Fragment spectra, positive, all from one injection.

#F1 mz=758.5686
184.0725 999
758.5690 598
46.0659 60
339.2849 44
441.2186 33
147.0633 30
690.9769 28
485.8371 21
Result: phosphatidylcholine; PC 34:2; C42H80NO8P; [M+H]+. tR 991 s.
Assigned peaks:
  758.5690 precursor
  184.0725 C5H15NO4P+
  46.0659 C2H8N+

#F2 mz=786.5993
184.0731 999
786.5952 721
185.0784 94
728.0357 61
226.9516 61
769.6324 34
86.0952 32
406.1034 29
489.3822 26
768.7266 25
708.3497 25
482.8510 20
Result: Level 3: PC 36:2 | C44H84NO8P | [M+H]+. Only the total of carbons and double bonds is known. tR 1010 s.
Assigned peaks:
  786.5952 precursor
  184.0731 C5H15NO4P+

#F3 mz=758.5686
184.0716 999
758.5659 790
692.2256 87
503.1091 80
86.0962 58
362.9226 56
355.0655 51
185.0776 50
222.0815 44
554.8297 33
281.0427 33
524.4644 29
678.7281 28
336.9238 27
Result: Lipid: PC 34:2 (C42H80NO8P, [M+H]+). tR 1055 s.
Assigned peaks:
  758.5659 precursor
  184.0716 C9H12O4+•
  86.0962 C5H12N+

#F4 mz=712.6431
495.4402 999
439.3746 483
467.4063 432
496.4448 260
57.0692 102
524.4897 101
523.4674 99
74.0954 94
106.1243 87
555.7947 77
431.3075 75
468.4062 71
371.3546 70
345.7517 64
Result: Level 3: TG 40:0 | C43H82O6 | [M+NH4]+. tR 1097 s.
Assigned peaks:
  523.4674 C33H63O4+ (C10H23NO2 lost)
  495.4402 C31H59O4+
  468.4062 C28H54NO4+
  467.4063 C29H55O4+
  439.3746 C27H51O4+
  74.0954 C4H12N+
  57.0692 C4H9+

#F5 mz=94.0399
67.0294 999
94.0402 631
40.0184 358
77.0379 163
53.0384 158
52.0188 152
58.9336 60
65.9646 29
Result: C4H4N3+; most likely C4H3N3 as [M+H]+. No structure assigned. tR 1125 s.
Assigned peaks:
  94.0402 precursor
  67.0294 C3H3N2+ (HCN lost)
  52.0188 C3H2N+ (CH2N2 lost)
  40.0184 C2H2N+ (C2H2N2 lost)

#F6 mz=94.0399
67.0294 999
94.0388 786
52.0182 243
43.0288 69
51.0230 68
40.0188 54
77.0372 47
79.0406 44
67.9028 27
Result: Ion formula C4H4N3+; adduct and structure open. tR 1128 s.
Assigned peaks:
  94.0388 precursor
  67.0294 C3H3N2+ (HCN lost)
  52.0182 C3H2N+ (CH2N2 lost)
  40.0188 C2H2N+ (C2H2N2 lost)

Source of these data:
Source: Homo sapiens
Instrument: 6545 Q-TOF LC/MS
Study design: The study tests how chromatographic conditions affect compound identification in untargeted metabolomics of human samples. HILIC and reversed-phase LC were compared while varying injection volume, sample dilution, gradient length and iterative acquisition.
Dose: 5 uL injection
Method: reversed-phase LC
Project: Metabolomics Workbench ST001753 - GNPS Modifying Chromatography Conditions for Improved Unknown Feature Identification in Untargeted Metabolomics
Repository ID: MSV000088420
